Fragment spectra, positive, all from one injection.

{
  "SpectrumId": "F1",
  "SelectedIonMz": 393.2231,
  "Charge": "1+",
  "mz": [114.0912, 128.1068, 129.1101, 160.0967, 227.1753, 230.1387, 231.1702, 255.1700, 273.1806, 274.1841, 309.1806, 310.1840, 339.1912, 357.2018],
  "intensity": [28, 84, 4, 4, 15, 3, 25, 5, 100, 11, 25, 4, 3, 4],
  "ann": ["C6H12NO+", "C7H14NO+", "", "C7H14NO3+", "C12H23N2O2+ loss of C5H10O6", "", "C11H23N2O3+ loss of C6H10O5", "C13H23N2O3+ loss of C4H10O5", "C13H25N2O4+ loss of C4H8O4", "", "C16H25N2O4+ loss of CH8O4", "", "", "C17H29N2O6+ loss of 2 H2O"]
}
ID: Tentative composition C17H33N2O8+. Estimated probability 0.55. RT = 2.6 min

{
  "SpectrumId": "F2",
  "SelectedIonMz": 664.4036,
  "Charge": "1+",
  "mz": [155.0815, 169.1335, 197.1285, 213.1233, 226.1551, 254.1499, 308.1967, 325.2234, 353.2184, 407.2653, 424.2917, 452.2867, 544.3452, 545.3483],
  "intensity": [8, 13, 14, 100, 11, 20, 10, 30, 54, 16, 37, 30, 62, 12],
  "ann": ["C7H11N2O2+", "C9H17N2O+", "C10H17N2O2+", "C10H17N2O3+", "C11H20N3O2+", "C12H20N3O3+", "C16H26N3O3+", "", "", "", "", "C22H38N5O5+", "C24H46N7O7+ loss of C8H8O", ""]
}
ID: Likely formula C32H53N7O8 ([M+H]+, ion C32H54N7O8+). Class: Polypeptides. Estimated probability 0.97. RT = 2.6 min

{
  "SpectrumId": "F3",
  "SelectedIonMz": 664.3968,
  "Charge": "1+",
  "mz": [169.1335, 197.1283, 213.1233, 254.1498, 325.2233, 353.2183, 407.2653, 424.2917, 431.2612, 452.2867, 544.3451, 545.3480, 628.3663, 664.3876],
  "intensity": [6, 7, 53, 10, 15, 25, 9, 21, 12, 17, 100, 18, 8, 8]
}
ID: No confident match or formula. RT = 2.6 min

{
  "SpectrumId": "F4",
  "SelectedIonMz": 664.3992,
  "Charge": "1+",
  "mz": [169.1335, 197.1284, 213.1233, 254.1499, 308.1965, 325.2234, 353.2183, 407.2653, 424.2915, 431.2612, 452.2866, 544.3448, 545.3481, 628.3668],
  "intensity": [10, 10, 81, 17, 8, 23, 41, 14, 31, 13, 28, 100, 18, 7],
  "ann": ["C9H17N2O+", "C10H17N2O2+", "C10H17N2O3+", "C12H20N3O3+", "C16H26N3O3+", "", "", "", "", "C18H35N6O6+", "C22H38N5O5+", "C24H46N7O7+ loss of C8H8O", "", ""]
}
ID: Likely formula C32H53N7O8 ([M+H]+, ion C32H54N7O8+). Class: Polypeptides. Estimated probability 0.97. RT = 2.6 min

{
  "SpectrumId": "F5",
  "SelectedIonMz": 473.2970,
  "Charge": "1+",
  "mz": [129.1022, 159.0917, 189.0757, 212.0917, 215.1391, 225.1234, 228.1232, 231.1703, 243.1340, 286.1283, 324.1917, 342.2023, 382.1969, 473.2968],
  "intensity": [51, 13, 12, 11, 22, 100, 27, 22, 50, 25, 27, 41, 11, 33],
  "ann": ["", "C10H11N2+", "C8H13O5+", "C10H14NO4+", "C10H19N2O3+", "C11H17N2O3+", "C11H18NO4+", "C11H23N2O3+", "C11H19N2O4+", "C13H20NO6+ loss of C9H21N3O", "C16H26N3O4+ loss of C6H15NO3", "C16H28N3O5+ loss of C6H13NO2", "", "C22H41N4O7+ precursor"]
}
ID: Likely formula C22H40N4O7 ([M+H]+, ion C22H41N4O7+). Estimated probability 0.93. RT = 2.7 min

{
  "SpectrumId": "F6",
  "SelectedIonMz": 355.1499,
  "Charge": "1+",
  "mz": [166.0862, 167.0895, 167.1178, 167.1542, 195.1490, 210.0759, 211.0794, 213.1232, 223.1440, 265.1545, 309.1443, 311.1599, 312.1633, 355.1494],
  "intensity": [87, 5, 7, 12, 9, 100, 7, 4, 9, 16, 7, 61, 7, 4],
  "ann": ["C9H12NO2+ loss of C7H11NO5", "", "C9H15N2O+ loss of C7H8O6", "C10H19N2+ loss of C6H4O7", "C11H19N2O+ loss of C5H4O6", "C10H12NO4+ loss of C6H11NO3", "", "C10H17N2O3+ loss of C6H6O4", "C12H19N2O2+ loss of C4H4O5", "C14H21N2O3+ loss of C2H2O4", "C15H21N2O5+ loss of CH2O2", "C15H23N2O5+ loss of CO2", "", "C16H23N2O7+ precursor"]
}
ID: Likely formula C16H22N2O7 ([M+H]+, ion C16H23N2O7+). Class: Carboxylic acids and derivatives. Estimated probability 0.97. RT = 2.7 min

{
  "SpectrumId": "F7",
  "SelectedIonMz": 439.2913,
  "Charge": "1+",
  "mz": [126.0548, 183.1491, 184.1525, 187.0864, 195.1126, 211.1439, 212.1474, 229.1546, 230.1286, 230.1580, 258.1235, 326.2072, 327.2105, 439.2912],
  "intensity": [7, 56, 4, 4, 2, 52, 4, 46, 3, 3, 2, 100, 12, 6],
  "ann": ["C6H8NO2+", "C10H19N2O+", "", "C11H11N2O+", "", "C11H19N2O2+", "", "C11H21N2O3+", "", "", "", "C16H28N3O4+ loss of C6H11NO", "", "C22H39N4O5+ precursor"]
}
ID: Likely formula C22H38N4O5 ([M+H]+, ion C22H39N4O5+). Class: Polypeptides. Estimated probability 1.00. RT = 2.8 min.
Candidates for C22H38N4O5 [M+H]+, with the chance of each: CC(C)CC(N)C(=O)N1CCCC1C(=O)N1CCCC1C(=O)NC(CC(C)C)C(=O)O: 9%; CCC(C)C(N)C(=O)N1CCCC1C(=O)N1CCCC1C(=O)NC(CC(C)C)C(=O)O (in silico): 7%; CCC(C)C(NC(=O)C1CCCN1C(=O)C1CCCN1C(=O)C(N)CC(C)C)C(=O)O (in silico): 4%; CCC(C)C(N)C(=O)N1CCCC1C(=O)N1CCCC1C(=O)NC(C(=O)O)C(C)CC (in silico): 4%; other: 76%

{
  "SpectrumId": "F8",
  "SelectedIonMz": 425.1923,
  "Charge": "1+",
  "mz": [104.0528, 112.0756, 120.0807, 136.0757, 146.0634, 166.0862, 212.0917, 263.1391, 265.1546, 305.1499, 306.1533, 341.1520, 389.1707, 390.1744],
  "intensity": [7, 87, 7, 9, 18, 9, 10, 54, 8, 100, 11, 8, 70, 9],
  "ann": ["", "C6H10NO+", "", "C8H10NO+", "", "C9H12NO2+", "C10H14NO4+", "C14H19N2O3+ loss of C6H10O5", "C14H21N2O3+ loss of C6H8O5", "C16H21N2O4+ loss of C4H8O4", "", "", "C20H25N2O6+ loss of 2 H2O", ""]
}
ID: Likely formula C20H28N2O8 ([M+H]+, ion C20H29N2O8+). Class: Carboxylic acids and derivatives. Estimated probability 0.98. RT = 2.8 min

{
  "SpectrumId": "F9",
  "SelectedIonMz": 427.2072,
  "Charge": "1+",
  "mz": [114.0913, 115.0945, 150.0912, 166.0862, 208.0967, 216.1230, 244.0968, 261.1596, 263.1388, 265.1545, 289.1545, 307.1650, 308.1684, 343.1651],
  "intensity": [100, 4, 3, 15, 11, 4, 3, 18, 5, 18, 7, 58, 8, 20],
  "ann": ["C6H12NO+", "", "", "C9H12NO2+", "C11H14NO3+", "", "", "C15H21N2O2+ loss of C5H10O6", "C14H19N2O3+ loss of C6H12O5", "C14H21N2O3+ loss of C6H10O5", "C16H21N2O3+ loss of C4H10O5", "C16H23N2O4+ loss of C4H8O4", "", "C19H23N2O4+ loss of CH8O4"]
}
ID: Likely formula C20H30N2O8 ([M+H]+, ion C20H31N2O8+). Estimated probability 0.94. RT = 2.8 min

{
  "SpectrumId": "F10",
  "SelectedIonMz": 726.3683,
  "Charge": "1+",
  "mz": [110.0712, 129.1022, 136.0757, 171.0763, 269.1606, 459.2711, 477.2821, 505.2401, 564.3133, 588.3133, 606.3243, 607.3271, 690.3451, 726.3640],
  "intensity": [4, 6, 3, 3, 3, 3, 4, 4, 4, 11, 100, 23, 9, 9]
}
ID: No annotation. RT = 2.8 min

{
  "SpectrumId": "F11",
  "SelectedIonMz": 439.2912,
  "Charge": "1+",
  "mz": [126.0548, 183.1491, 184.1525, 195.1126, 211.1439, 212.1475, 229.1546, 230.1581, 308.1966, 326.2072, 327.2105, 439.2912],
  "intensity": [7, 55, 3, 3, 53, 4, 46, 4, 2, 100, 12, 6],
  "ann": ["C6H8NO2+", "C10H19N2O+", "", "", "C11H19N2O2+", "", "C11H21N2O3+", "", "", "C16H28N3O4+ loss of C6H11NO", "", "C22H39N4O5+ precursor"]
}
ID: Likely formula C22H38N4O5 ([M+H]+, ion C22H39N4O5+). Class: Polypeptides. Estimated probability 1.00. RT = 2.8 min.
Candidates for C22H38N4O5 [M+H]+, with the chance of each: CC(C)CC(N)C(=O)N1CCCC1C(=O)N1CCCC1C(=O)NC(CC(C)C)C(=O)O: 9%; CCC(C)C(N)C(=O)N1CCCC1C(=O)N1CCCC1C(=O)NC(CC(C)C)C(=O)O (in silico): 7%; CCC(C)C(NC(=O)C1CCCN1C(=O)C1CCCN1C(=O)C(N)CC(C)C)C(=O)O (in silico): 4%; CCC(C)C(N)C(=O)N1CCCC1C(=O)N1CCCC1C(=O)NC(C(=O)O)C(C)CC (in silico): 4%; other: 76%

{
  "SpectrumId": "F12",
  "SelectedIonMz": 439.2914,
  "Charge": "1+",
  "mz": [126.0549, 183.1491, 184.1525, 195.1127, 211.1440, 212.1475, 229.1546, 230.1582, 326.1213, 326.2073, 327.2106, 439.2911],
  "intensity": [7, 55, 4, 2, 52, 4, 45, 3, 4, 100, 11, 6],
  "ann": ["C6H8NO2+", "C10H19N2O+", "", "", "C11H19N2O2+", "", "C11H21N2O3+", "", "", "C16H28N3O4+ loss of C6H11NO", "", "C22H39N4O5+ precursor"]
}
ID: Likely formula C22H38N4O5 ([M+H]+, ion C22H39N4O5+). Class: Polypeptides. Estimated probability 1.00. RT = 2.9 min.
Candidates for C22H38N4O5 [M+H]+, with the chance of each: CC(C)CC(N)C(=O)N1CCCC1C(=O)N1CCCC1C(=O)NC(CC(C)C)C(=O)O: 9%; CCC(C)C(N)C(=O)N1CCCC1C(=O)N1CCCC1C(=O)NC(CC(C)C)C(=O)O (in silico): 7%; CCC(C)C(NC(=O)C1CCCN1C(=O)C1CCCN1C(=O)C(N)CC(C)C)C(=O)O (in silico): 4%; CCC(C)C(N)C(=O)N1CCCC1C(=O)N1CCCC1C(=O)NC(C(=O)O)C(C)CC (in silico): 4%; other: 76%

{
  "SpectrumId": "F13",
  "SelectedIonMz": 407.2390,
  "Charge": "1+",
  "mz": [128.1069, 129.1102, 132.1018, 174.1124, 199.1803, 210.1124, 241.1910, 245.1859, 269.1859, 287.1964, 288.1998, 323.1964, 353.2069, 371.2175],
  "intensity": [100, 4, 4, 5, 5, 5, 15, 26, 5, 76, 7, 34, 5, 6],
  "ann": ["C7H14NO+", "", "C6H14NO2+", "C8H16NO3+", "C11H23N2O+", "C11H16NO3+ loss of C7H19NO5", "C13H25N2O2+ loss of C5H10O6", "C12H25N2O3+ loss of C6H10O5", "C14H25N2O3+ loss of C4H10O5", "C14H27N2O4+ loss of C4H8O4", "", "C17H27N2O4+ loss of CH8O4", "C18H29N2O5+ loss of 3 H2O", "C18H31N2O6+ loss of 2 H2O"]
}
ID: Composition C18H35N2O8+; not identified further. Estimated probability 0.91. RT = 3.0 min

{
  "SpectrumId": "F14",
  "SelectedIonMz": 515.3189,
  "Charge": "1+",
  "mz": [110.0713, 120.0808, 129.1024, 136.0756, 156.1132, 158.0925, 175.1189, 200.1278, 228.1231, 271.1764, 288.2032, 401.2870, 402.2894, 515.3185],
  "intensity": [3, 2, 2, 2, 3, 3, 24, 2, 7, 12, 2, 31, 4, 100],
  "ann": ["C5H8N3+", "", "", "C8H10NO+", "C7H14N3O+", "C6H12N3O2+", "C6H15N4O2+", "C10H18NO3+", "C11H18NO4+", "C12H23N4O3+", "C12H26N5O3+", "C18H37N6O4+ loss of C5H6O3", "", "C23H43N6O7+ precursor"]
}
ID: Likely formula C23H42N6O7 ([M+H]+, ion C23H43N6O7+). Estimated probability 0.91. RT = 3.0 min

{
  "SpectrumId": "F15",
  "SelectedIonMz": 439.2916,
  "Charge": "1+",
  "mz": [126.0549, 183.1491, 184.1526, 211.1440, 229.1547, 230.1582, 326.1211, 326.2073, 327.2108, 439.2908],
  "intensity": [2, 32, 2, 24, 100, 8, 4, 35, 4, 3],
  "ann": ["", "C10H19N2O+", "", "C11H19N2O2+", "C11H21N2O3+", "", "", "C16H28N3O4+ loss of C6H11NO", "", "C22H39N4O5+ precursor"]
}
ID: Likely formula C22H38N4O5 ([M+H]+, ion C22H39N4O5+). Class: Polypeptides. Estimated probability 0.98. RT = 3.0 min.
Candidates for C22H38N4O5 [M+H]+, with the chance of each: CC(C)CC(N)C(=O)N1CCCC1C(=O)N1CCCC1C(=O)NC(CC(C)C)C(=O)O: 9%; CCC(C)C(N)C(=O)N1CCCC1C(=O)N1CCCC1C(=O)NC(CC(C)C)C(=O)O (in silico): 7%; CCC(C)C(NC(=O)C1CCCN1C(=O)C1CCCN1C(=O)C(N)CC(C)C)C(=O)O (in silico): 4%; CCC(C)C(N)C(=O)N1CCCC1C(=O)N1CCCC1C(=O)NC(C(=O)O)C(C)CC (in silico): 4%; other: 76%

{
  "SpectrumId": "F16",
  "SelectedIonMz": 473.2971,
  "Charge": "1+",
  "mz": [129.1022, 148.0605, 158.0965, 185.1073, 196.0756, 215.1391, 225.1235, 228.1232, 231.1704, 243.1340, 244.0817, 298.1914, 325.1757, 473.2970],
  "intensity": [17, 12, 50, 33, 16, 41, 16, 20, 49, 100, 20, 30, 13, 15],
  "ann": ["", "C5H10NO4+", "C11H12N+", "C12H13N2+", "C13H10NO+", "C10H19N2O3+", "C11H17N2O3+", "C11H18NO4+", "C11H23N2O3+", "C11H19N2O4+", "C10H14NO6+", "", "C16H25N2O5+ loss of C6H16N2O2", "C22H41N4O7+ precursor"]
}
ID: Likely formula C22H40N4O7 ([M+H]+, ion C22H41N4O7+). Estimated probability 0.94. RT = 3.0 min

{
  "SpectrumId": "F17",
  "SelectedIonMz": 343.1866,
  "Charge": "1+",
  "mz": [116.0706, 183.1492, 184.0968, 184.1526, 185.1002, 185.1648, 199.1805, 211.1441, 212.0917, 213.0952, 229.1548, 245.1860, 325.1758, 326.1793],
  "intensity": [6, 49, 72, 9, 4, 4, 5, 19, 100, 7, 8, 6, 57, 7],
  "ann": ["C5H10NO2+", "C10H19N2O+ loss of C6H8O5", "C9H14NO3+ loss of C7H13NO3", "", "", "C10H21N2O+ loss of C6H6O5", "C11H23N2O+ loss of C5H4O5", "C11H19N2O2+ loss of C5H8O4", "C10H14NO4+ loss of C6H13NO2", "", "C11H21N2O3+ loss of C5H6O3", "C12H25N2O3+ loss of C4H2O3", "C16H25N2O5+ loss of H2O", ""]
}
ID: Likely formula C16H26N2O6 ([M+H]+, ion C16H27N2O6+). Estimated probability 0.99. RT = 3.0 min.
Candidates for C16H26N2O6 [M+H]+, with the chance of each: CCC(C)C(NC(=O)C1CCCN1C(=O)CCCC(=O)O)C(=O)O (in silico): 7%; CC(C)CC(NC(=O)C1CCCN1C(=O)CCCC(=O)O)C(=O)O (in silico): 5%; other: 88%

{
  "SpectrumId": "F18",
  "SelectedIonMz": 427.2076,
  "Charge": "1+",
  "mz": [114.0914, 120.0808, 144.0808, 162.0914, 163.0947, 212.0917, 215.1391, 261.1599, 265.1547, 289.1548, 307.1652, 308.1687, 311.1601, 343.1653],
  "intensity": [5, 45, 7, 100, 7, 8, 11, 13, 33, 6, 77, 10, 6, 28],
  "ann": ["C6H12NO+", "", "C10H10N+", "C10H12NO+", "", "C10H14NO4+", "C10H19N2O3+", "C15H21N2O2+ loss of C5H10O6", "C14H21N2O3+ loss of C6H10O5", "C16H21N2O3+ loss of C4H10O5", "C16H23N2O4+ loss of C4H8O4", "", "C15H23N2O5+ loss of C5H8O3", "C19H23N2O4+ loss of CH8O4"]
}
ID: Likely formula C20H30N2O8 ([M+H]+, ion C20H31N2O8+). Class: Carboxylic acids and derivatives. Estimated probability 0.99. RT = 3.0 min

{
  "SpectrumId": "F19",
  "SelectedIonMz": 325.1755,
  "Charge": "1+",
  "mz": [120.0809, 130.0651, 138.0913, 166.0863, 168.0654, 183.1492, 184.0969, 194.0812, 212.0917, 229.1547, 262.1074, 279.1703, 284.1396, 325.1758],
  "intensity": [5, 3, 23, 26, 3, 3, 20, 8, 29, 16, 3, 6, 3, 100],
  "ann": ["", "C9H8N+ loss of C7H17NO5", "C8H12NO+ loss of C8H13NO4", "C9H12NO2+ loss of C7H13NO3", "C8H10NO3+ loss of C8H15NO2", "C10H19N2O+ loss of C6H6O4", "C9H14NO3+ loss of C7H11NO2", "C10H12NO3+ loss of C6H13NO2", "C10H14NO4+ loss of C6H11NO", "C11H21N2O3+ loss of C5H4O2", "C14H16NO4+ loss of C2H9NO", "C15H23N2O3+ loss of CH2O2", "", "C16H25N2O5+ precursor"]
}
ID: Tentative composition C16H25N2O5+. Estimated probability 0.76. RT = 3.0 min

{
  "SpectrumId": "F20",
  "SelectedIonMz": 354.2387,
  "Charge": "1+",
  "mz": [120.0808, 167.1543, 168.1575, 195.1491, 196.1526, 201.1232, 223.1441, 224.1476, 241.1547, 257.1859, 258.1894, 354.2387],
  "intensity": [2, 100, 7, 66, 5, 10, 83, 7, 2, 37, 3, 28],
  "ann": ["", "C10H19N2+ loss of C8H13NO4", "", "C11H19N2O+ loss of C7H13NO3", "", "C9H17N2O3+ loss of C9H15NO", "C12H19N2O2+ loss of C6H13NO2", "", "", "C13H25N2O3+ loss of C5H7NO", "", "C18H32N3O4+ precursor"]
}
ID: Likely formula C18H31N3O4 ([M+H]+, ion C18H32N3O4+). Class: Carboxylic acids and derivatives. Estimated probability 0.92. RT = 3.0 min

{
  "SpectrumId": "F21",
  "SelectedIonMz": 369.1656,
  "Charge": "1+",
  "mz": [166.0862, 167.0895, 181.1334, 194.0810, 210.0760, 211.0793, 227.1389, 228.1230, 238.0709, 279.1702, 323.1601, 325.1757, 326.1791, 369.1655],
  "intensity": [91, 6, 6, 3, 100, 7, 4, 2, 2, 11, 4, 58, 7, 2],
  "ann": ["C9H12NO2+", "", "C10H17N2O+ loss of C7H8O6", "", "C10H12NO4+ loss of C7H13NO3", "", "", "", "", "C15H23N2O3+ loss of C2H2O4", "C16H23N2O5+ loss of CH2O2", "C16H25N2O5+ loss of CO2", "", "C17H25N2O7+ precursor"]
}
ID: Likely formula C17H24N2O7 ([M+H]+, ion C17H25N2O7+). Class: Carboxylic acids and derivatives. Estimated probability 0.88. RT = 3.1 min

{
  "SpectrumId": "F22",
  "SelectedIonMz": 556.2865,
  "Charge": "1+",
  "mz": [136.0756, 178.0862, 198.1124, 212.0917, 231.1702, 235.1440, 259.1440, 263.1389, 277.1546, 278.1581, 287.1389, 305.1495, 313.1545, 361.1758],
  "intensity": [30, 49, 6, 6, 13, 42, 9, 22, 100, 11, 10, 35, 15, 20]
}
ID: Unassigned. RT = 3.1 min

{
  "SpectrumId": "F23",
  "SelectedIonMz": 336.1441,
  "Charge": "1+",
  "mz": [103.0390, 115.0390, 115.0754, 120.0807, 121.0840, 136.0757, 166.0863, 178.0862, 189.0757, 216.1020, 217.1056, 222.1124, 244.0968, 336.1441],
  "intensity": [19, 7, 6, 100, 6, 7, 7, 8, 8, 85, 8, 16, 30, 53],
  "ann": ["C4H7O3+", "C5H7O3+", "C6H11O2+", "", "", "C8H10NO+", "C9H12NO2+ loss of C8H10O4", "C10H12NO2+ loss of C7H10O4", "C8H13O5+ loss of C9H9NO", "C13H14NO2+ loss of C4H8O4", "", "C12H16NO3+ loss of C5H6O3", "C14H14NO3+ loss of C3H8O3", "C17H22NO6+ precursor"]
}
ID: Composition C17H22NO6+; not identified further. Estimated probability 0.97. RT = 3.1 min

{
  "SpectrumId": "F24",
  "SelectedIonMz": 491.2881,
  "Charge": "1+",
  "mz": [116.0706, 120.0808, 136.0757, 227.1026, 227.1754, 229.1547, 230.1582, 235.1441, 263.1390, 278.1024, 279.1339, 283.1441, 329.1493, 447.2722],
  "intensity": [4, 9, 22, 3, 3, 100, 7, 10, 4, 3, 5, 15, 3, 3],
  "ann": ["C5H10NO2+", "", "C8H10NO+", "", "", "C11H21N2O3+", "", "C13H19N2O2+", "C14H19N2O3+", "", "C14H19N2O4+", "C17H19N2O2+", "", ""]
}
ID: Likely formula C25H38N4O6 ([M+H]+, ion C25H39N4O6+). Class: Carboxylic acids and derivatives. Estimated probability 0.94. RT = 3.2 min.
Candidates for C25H38N4O6 [M+H]+, with the chance of each: tyrosyl-l-valyl-l-prolyl-l-leucine, CC(C)CC(NC(=O)C1CCCN1C(=O)C(NC(=O)C(N)Cc1ccc(O)cc1)C(C)C)C(=O)O: 46%; CCC(C)C(NC(=O)C1CCCN1C(=O)C(NC(=O)C(N)Cc1ccc(O)cc1)C(C)C)C(=O)O (in silico): 9%; other: 45%

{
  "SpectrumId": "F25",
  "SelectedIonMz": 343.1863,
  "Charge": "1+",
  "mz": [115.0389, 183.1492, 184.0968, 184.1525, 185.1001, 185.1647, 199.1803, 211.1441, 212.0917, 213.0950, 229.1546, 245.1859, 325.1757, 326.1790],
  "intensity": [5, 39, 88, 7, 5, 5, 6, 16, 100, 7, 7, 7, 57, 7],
  "ann": ["C5H7O3+", "C10H19N2O+ loss of C6H8O5", "C9H14NO3+ loss of C7H13NO3", "", "", "C10H21N2O+ loss of C6H6O5", "C11H23N2O+ loss of C5H4O5", "C11H19N2O2+ loss of C5H8O4", "C10H14NO4+ loss of C6H13NO2", "", "C11H21N2O3+ loss of C5H6O3", "C12H25N2O3+ loss of C4H2O3", "C16H25N2O5+ loss of H2O", ""]
}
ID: Likely formula C16H26N2O6 ([M+H]+, ion C16H27N2O6+). Estimated probability 0.99. RT = 3.2 min.
Candidates for C16H26N2O6 [M+H]+, with the chance of each: CCC(C)C(NC(=O)C1CCCN1C(=O)CCCC(=O)O)C(=O)O (in silico): 7%; CC(C)CC(NC(=O)C1CCCN1C(=O)CCCC(=O)O)C(=O)O (in silico): 5%; other: 88%

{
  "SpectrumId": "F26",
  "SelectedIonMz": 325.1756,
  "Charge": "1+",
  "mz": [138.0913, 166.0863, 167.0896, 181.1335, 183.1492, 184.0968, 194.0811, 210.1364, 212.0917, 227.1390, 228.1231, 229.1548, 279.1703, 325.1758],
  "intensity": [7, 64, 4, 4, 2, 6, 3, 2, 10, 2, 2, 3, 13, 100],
  "ann": ["C8H12NO+ loss of C8H13NO4", "C9H12NO2+ loss of C7H13NO3", "", "C10H17N2O+ loss of C6H8O4", "", "C9H14NO3+ loss of C7H11NO2", "C10H12NO3+ loss of C6H13NO2", "", "C10H14NO4+ loss of C6H11NO", "", "", "C11H21N2O3+ loss of C5H4O2", "C15H23N2O3+ loss of CH2O2", "C16H25N2O5+ precursor"]
}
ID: Tentative composition C16H25N2O5+. Estimated probability 0.71. RT = 3.2 min

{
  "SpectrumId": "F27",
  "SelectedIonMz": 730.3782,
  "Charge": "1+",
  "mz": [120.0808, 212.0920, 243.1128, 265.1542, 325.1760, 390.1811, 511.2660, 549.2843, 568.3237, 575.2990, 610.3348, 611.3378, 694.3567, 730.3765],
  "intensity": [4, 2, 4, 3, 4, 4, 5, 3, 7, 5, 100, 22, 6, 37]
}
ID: Unknown. RT = 3.2 min

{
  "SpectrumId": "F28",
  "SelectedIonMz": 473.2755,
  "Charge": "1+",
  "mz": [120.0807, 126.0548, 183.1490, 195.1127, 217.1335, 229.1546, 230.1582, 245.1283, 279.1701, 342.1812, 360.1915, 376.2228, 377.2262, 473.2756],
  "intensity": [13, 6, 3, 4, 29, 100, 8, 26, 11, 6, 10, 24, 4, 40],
  "ann": ["", "C6H8NO2+", "", "C10H15N2O2+", "C13H17N2O+", "C11H21N2O3+", "", "C14H17N2O2+", "C15H23N2O3+ loss of C10H14N2O2", "C19H24N3O3+ loss of C6H13NO2", "C19H26N3O4+ loss of C6H11NO", "C20H30N3O4+ loss of C5H7NO", "", "C25H37N4O5+ precursor"]
}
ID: Likely formula C25H36N4O5 ([M+H]+, ion C25H37N4O5+). Class: Polypeptides. Estimated probability 0.98. RT = 3.3 min.
Candidates for C25H36N4O5 [M+H]+, with the chance of each: CCC(C)C(NC(=O)C1CCCN1C(=O)C(Cc1ccccc1)NC(=O)C1CCCN1)C(=O)O (in silico): 19%; CC(C)CC(NC(=O)C1CCCN1C(=O)C(Cc1ccccc1)NC(=O)C1CCCN1)C(=O)O (in silico): 3%; other: 78%

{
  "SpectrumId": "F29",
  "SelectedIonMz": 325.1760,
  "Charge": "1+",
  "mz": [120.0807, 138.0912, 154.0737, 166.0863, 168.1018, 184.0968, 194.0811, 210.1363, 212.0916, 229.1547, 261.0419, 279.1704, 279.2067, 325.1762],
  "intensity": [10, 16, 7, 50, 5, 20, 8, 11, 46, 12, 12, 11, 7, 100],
  "ann": ["", "C8H12NO+ loss of C8H13NO4", "C7H10N2O2+•", "C9H12NO2+ loss of C7H13NO3", "C9H14NO2+ loss of C7H11NO3", "C9H14NO3+ loss of C7H11NO2", "C10H12NO3+ loss of C6H13NO2", "C11H18N2O2+•", "C10H14NO4+ loss of C6H11NO", "C11H21N2O3+ loss of C5H4O2", "", "C15H23N2O3+ loss of CH2O2", "", "C16H25N2O5+ precursor"]
}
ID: Tentative composition C16H25N2O5+. Estimated probability 0.76. RT = 3.3 min

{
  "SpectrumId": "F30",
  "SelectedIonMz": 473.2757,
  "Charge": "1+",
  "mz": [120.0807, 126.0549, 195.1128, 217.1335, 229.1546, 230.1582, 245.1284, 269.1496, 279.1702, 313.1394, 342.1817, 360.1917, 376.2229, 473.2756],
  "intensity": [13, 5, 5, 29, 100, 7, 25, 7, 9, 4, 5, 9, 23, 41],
  "ann": ["", "C6H8NO2+", "C10H15N2O2+", "C13H17N2O+", "C11H21N2O3+", "", "C14H17N2O2+", "C13H21N2O4+", "C15H23N2O3+ loss of C10H14N2O2", "", "C19H24N3O3+ loss of C6H13NO2", "C19H26N3O4+ loss of C6H11NO", "C20H30N3O4+ loss of C5H7NO", "C25H37N4O5+ precursor"]
}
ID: Likely formula C25H36N4O5 ([M+H]+, ion C25H37N4O5+). Class: Polypeptides. Estimated probability 0.98. RT = 3.4 min

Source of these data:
Organism or sample type: Roseateles sp. YR242
Instrument: Q Exactive
Preparation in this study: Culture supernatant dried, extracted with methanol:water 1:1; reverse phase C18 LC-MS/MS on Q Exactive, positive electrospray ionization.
Material: culture supernatant
Extract: methanol-water (1:1)
Strain: Roseateles sp. YR242
Method: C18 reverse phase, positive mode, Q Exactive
Medium: R2A
Title: Populus trees 153 microbial isolates
Keywords: Populus tree, Plant-microbiome
